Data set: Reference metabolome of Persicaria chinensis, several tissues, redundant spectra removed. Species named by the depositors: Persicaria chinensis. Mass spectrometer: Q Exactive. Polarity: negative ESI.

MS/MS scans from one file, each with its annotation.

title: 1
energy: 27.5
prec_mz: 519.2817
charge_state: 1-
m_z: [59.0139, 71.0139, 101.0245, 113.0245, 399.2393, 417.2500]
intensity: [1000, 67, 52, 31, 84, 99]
label: ["C2H3O2-", "C3H3O2-", "C4H5O3-", null, "C21H35O7- (loss of C4H8O4)", "C21H37O8- (loss of C4H6O3)"]
Call: Best ion formula, uncertain: C25H43O11-. (p = 0.84)

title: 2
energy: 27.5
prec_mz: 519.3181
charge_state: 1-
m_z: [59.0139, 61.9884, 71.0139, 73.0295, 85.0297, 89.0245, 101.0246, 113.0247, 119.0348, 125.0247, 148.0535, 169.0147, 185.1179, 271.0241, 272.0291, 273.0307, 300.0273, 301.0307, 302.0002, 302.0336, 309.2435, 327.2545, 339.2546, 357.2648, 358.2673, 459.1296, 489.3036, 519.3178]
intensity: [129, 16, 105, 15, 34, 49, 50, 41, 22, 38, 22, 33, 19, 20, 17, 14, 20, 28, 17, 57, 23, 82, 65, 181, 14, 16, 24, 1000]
label: ["C2H3O2-", null, "C3H3O2-", "C3H5O2-", "C4H5O2-", "C3H5O3-", "C4H5O3-", "C5H5O3-", "C4H7O4-", "C6H5O3-", "C9H8O2-•", "C7H5O5-", "C10H17O3-", null, null, null, null, null, null, null, "C19H33O3-", "C19H35O4- (loss of C7H12O6)", "C20H35O4- (loss of C6H12O6)", "C20H37O5- (loss of C6H10O5)", null, null, null, "C26H47O10- (precursor)"]
Call: Likely formula C26H48O10 ([M-H]-, ion C26H47O10-). (p = 0.96)

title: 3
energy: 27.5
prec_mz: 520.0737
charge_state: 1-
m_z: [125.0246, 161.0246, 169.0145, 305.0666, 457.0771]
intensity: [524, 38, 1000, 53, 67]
label: ["C6H5O3-", null, "C7H5O5-", "C15H13O7-", null]
Call: Formula C22H19NO14 ([M-H]-), rings plus double bonds: 14. No structure assigned.

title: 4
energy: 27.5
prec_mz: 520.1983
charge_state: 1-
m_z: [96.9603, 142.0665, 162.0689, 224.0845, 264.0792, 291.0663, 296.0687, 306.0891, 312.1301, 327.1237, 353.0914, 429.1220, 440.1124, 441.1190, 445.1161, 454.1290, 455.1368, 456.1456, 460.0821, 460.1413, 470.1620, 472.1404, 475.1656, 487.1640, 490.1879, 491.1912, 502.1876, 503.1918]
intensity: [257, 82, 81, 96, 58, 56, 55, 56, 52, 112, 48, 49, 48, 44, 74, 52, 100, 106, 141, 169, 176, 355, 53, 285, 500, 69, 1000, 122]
label: [null, "C10H8N-", null, null, null, "C18H11O4-", null, null, null, "C19H19O5- (loss of C10H11NO3)", null, null, null, null, null, "C27H20NO6- (loss of C2H10O2)", "C27H21NO6-•", "C27H22NO6- (loss of C2H8O2)", null, "C26H22NO7- (loss of C3H8O)", "C28H24NO6- (loss of CH6O2)", "C27H22NO7- (loss of C2H8O)", null, "C28H25NO7-•", "C28H28NO7- (loss of CH2O)", null, "C29H28NO7- (loss of H2O)", null]
Call: Likely formula C29H31NO8 ([M-H]-, ion C29H30NO8-). (p = 0.94).
Ranked candidates for C29H31NO8 [M-H]-: COc1cc(C2Oc3c(OC)cc(C=CC(=O)NCCc4ccc(O)cc4)cc3C2CO)cc(OC)c1O (in silico): 11%; other: 89%

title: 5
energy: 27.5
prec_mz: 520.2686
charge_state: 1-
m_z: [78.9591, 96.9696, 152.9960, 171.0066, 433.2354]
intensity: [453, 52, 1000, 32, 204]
label: ["O3P-", "H2O4P-", "C3H6O5P-", null, "C21H38O7P- (loss of C3H5NO2)"]
Call: Likely formula C24H44NO9P ([M-H]-, ion C24H43NO9P-). (p = 1.00)

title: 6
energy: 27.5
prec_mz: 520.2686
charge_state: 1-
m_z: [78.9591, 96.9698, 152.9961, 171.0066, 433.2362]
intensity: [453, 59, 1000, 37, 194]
label: ["O3P-", "H2O4P-", "C3H6O5P-", null, "C21H38O7P- (loss of C3H5NO2)"]
Call: Likely formula C24H44NO9P ([M-H]-, ion C24H43NO9P-). (p = 1.00)

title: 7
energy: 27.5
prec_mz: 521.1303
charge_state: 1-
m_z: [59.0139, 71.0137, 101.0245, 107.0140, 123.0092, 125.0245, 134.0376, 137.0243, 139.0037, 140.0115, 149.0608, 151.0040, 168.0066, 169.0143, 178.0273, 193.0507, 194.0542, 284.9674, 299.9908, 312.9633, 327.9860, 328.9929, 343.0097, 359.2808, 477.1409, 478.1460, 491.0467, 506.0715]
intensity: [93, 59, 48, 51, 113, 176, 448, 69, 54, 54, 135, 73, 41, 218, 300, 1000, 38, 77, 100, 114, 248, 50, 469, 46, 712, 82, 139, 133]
label: ["C2H3O2-", "C3H3O2-", "C4H5O3-", null, null, "C6H5O3-", "C8H6O2-•", "C7H5O3-", null, null, "C9H9O2-", null, null, "C7H5O5-", "C9H6O4-•", "C10H9O4-", null, null, null, null, null, null, null, null, "C23H25O11- (loss of CO2)", null, null, null]
Call: Likely formula C24H26O13 ([M-H]-, ion C24H25O13-). (p = 0.96)

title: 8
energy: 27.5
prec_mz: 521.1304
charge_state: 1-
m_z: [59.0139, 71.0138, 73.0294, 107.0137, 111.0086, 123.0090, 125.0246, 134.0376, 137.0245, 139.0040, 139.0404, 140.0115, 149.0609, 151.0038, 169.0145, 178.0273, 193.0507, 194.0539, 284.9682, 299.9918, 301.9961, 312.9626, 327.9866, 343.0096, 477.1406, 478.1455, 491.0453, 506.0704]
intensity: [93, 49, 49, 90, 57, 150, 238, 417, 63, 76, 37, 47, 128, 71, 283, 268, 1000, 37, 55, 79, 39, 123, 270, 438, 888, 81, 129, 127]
label: ["C2H3O2-", "C3H3O2-", "C3H5O2-", null, "C5H3O3-", null, "C6H5O3-", "C8H6O2-•", "C7H5O3-", null, null, null, "C9H9O2-", null, "C7H5O5-", "C9H6O4-•", "C10H9O4-", null, null, null, null, null, null, null, "C23H25O11- (loss of CO2)", null, null, null]
Call: Likely formula C24H26O13 ([M-H]-, ion C24H25O13-). (p = 0.96)

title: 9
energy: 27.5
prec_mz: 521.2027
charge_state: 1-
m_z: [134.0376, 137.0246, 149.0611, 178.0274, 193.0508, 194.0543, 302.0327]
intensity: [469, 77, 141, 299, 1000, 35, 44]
label: ["C8H6O2-•", "C7H5O3-", "C9H9O2-", "C9H6O4-•", "C10H9O4-", null, null]
Call: Likely formula C26H34O11 ([M-H]-, ion C26H33O11-). (p = 0.98)

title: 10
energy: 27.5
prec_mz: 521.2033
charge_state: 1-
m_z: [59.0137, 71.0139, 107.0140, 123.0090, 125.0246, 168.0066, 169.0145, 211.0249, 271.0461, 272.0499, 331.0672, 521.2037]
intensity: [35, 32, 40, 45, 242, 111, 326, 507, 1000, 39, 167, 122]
label: [null, null, null, null, "C6H5O3-", "C7H4O5-•", "C7H5O5-", "C9H7O6-", "C11H11O8-", null, "C13H15O10- (loss of C13H18O)", "C26H33O11- (precursor)"]
Call: Likely formula C26H34O11 ([M-H]-, ion C26H33O11-). (p = 0.98).
Ranked candidates for C26H34O11 [M-H]-: CC1=CC(=O)CC(C)(C)C1C=CC(C)OC1OC(COC(=O)c2cc(O)c(O)c(O)c2)C(O)C(O)C1O: 23%; other: 77%

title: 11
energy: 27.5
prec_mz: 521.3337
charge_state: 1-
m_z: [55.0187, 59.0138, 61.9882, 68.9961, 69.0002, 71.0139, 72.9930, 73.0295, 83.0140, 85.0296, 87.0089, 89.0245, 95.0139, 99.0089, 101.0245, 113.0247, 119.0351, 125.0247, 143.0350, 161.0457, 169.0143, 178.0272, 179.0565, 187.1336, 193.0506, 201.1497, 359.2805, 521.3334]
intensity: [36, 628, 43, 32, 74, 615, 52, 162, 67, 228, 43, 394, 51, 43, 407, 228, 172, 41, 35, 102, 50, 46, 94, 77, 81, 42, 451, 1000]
label: ["C3H3O-", "C2H3O2-", null, null, null, "C3H3O2-", "C2HO3-", "C3H5O2-", "C4H3O2-", "C4H5O2-", "C3H3O3-", "C3H5O3-", "C5H3O2-", "C4H3O3-", "C4H5O3-", "C5H5O3-", "C4H7O4-", "C6H5O3-", "C6H7O4-", "C6H9O5-", "C7H5O5-", null, "C6H11O6-", "C10H19O3-", "C10H9O4-", "C11H21O3-", "C20H39O5- (loss of C6H10O5)", "C26H49O10- (precursor)"]
Call: Composition C26H49O10-; not identified further. (p = 0.98)

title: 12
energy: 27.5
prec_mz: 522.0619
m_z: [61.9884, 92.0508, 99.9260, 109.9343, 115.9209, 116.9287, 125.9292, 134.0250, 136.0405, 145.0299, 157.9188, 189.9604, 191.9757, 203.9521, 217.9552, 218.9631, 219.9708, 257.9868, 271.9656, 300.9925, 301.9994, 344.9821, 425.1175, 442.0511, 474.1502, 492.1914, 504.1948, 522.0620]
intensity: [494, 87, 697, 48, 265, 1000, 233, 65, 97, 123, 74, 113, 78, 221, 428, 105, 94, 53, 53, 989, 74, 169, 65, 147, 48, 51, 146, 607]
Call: Unassigned.

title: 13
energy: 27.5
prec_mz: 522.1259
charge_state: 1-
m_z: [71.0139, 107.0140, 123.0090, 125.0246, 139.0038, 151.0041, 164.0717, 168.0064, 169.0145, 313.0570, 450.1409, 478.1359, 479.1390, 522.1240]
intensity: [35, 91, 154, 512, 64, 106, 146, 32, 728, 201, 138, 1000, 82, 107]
label: [null, null, null, "C6H5O3-", null, null, "C9H10NO2-", null, "C7H5O5-", "C13H13O9-", "C21H24NO10- (loss of C2O3)", "C22H24NO11- (loss of CO2)", null, "C23H24NO13- (precursor)"]
Call: Best ion formula, uncertain: C23H24NO13-. (p = 0.80)

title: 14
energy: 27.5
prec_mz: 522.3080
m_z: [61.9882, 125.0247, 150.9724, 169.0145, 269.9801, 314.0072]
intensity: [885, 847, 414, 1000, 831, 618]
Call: No confident match or formula.

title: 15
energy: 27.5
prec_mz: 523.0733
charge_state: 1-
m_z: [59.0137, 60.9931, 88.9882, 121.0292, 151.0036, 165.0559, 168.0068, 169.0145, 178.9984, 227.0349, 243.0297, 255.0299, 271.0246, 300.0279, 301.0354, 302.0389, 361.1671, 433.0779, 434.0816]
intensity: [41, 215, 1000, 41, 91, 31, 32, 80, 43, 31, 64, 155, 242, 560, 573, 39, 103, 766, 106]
label: ["C2H3O2-", "CHO3-", "C2HO4-", "C7H5O2-", null, null, null, "C7H5O5-", null, null, "C13H7O5-", null, null, "C15H8O7-•", "C15H9O7-", null, null, "C20H17O11- (loss of C2H2O4)", null]
Call: Best ion formula, uncertain: C22H19O15-. (p = 0.61)

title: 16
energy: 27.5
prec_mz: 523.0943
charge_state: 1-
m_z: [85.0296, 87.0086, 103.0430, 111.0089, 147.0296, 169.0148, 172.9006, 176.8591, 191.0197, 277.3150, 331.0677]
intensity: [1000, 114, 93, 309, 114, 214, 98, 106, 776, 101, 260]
label: ["C4H5O2-", "C3H3O3-", null, "C5H3O3-", "C5H7O5-", "C7H5O5-", null, null, "C6H7O7-", null, "C13H15O10- (loss of C6H8O7)"]
Call: Composition C19H23O17-; not identified further. (p = 0.99)

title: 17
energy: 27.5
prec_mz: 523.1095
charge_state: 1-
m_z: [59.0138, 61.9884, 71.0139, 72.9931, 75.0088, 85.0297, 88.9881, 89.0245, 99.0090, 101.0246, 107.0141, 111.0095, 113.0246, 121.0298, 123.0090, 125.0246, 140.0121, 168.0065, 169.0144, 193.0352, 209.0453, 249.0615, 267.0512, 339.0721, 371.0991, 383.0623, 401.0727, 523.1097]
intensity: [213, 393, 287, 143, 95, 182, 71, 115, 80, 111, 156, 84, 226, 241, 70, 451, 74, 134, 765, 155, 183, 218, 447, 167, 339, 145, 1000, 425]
label: ["C2H3O2-", null, "C3H3O2-", "C2HO3-", "C2H3O3-", "C4H5O2-", "C2HO4-", "C3H5O3-", "C4H3O3-", "C4H5O3-", null, "C5H3O3-", "C5H5O3-", "C7H5O2-", null, "C6H5O3-", null, "C7H4O5-•", "C7H5O5-", "C6H9O7-", "C10H9O5-", "C9H13O8-", "C12H11O7-", "C15H15O9- (loss of C8H8O5)", "C16H19O10- (loss of C7H4O4)", "C16H15O11- (loss of C7H8O3)", "C16H17O12- (loss of C7H6O2)", "C23H23O14- (precursor)"]
Call: Composition C23H23O14-; not identified further. (p = 1.00)

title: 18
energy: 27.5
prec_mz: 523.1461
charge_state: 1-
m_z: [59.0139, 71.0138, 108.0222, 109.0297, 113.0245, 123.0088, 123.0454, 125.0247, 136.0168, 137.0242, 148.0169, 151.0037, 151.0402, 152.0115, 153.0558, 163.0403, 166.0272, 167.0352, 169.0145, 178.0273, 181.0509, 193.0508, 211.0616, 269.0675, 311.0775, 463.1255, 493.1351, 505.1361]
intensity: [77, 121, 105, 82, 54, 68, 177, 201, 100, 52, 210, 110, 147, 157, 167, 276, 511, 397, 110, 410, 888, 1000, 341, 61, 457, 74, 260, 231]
label: ["C2H3O2-", "C3H3O2-", "C6H4O2-•", "C6H5O2-", "C5H5O3-", null, "C7H7O2-", "C6H5O3-", "C7H4O3-•", "C7H5O3-", null, null, "C8H7O3-", "C7H4O4-•", "C8H9O3-", "C9H7O3-", "C8H6O4-•", "C8H7O4-", "C7H5O5-", "C9H6O4-•", "C9H9O4-", "C10H9O4-", "C10H11O5-", "C12H13O7-", "C14H15O8-", "C22H23O11- (loss of C2H4O2)", "C23H25O12- (loss of CH2O)", "C24H25O12- (loss of H2O)"]
Call: Composition C24H27O13-; not identified further. (p = 1.00)

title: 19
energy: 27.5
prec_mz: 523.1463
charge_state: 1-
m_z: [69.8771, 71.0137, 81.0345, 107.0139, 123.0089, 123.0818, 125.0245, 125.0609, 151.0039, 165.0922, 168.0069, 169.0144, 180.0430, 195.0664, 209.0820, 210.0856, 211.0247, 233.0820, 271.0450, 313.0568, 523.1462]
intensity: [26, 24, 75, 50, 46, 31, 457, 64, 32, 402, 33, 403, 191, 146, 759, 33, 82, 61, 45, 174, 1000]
label: [null, null, "C5H5O-", null, null, "C8H11O-", "C6H5O3-", "C7H9O2-", null, "C10H13O2-", null, "C7H5O5-", "C9H8O4-•", "C10H11O4-", "C11H13O4-", null, "C9H7O6-", "C13H13O4-", null, "C13H13O9-", "C24H27O13- (precursor)"]
Call: Composition C24H27O13-; not identified further. (p = 1.00)

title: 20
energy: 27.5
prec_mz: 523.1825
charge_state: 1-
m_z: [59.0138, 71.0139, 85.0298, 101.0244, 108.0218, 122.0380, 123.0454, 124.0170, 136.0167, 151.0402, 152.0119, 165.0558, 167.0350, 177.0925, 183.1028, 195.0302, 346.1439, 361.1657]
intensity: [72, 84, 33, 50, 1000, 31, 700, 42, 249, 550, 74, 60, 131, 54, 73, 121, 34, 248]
label: ["C2H3O2-", "C3H3O2-", null, "C4H5O3-", "C6H4O2-•", null, "C7H7O2-", null, "C7H4O3-•", "C8H7O3-", null, "C9H9O3-", "C8H7O4-", "C11H13O2-", "C10H15O3-", "C9H7O5-", null, "C20H25O6- (loss of C5H6O6)"]
Call: Likely formula C25H32O12 ([M-H]-, ion C25H31O12-). (p = 0.91)

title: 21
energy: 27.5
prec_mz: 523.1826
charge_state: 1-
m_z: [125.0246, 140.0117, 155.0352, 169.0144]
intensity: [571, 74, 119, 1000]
label: ["C6H5O3-", null, "C7H7O4-", "C7H5O5-"]
Call: Likely formula C25H32O12 ([M-H]-, ion C25H31O12-). (p = 0.88)

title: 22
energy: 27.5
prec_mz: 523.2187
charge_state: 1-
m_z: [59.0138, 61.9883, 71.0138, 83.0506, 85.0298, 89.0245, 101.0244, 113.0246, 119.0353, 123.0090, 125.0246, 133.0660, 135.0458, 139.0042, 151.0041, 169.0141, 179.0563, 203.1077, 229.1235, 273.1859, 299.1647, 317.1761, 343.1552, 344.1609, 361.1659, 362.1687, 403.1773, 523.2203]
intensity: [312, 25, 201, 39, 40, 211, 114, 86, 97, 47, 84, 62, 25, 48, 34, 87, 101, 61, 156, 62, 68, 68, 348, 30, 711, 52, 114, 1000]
label: ["C2H3O2-", null, "C3H3O2-", "C5H7O-", "C4H5O2-", "C3H5O3-", "C4H5O3-", "C5H5O3-", "C4H7O4-", null, "C6H5O3-", "C9H9O-", null, null, null, "C7H5O5-", "C6H11O6-", "C13H15O2-", "C15H17O2-", "C18H25O2-", "C19H23O3-", "C19H25O4-", "C20H23O5- (loss of C6H12O6)", null, "C20H25O6- (loss of C6H10O5)", null, "C22H27O7- (loss of C4H8O4)", "C26H35O11- (precursor)"]
Call: Likely formula C26H36O11 ([M-H]-, ion C26H35O11-). (p = 0.99)
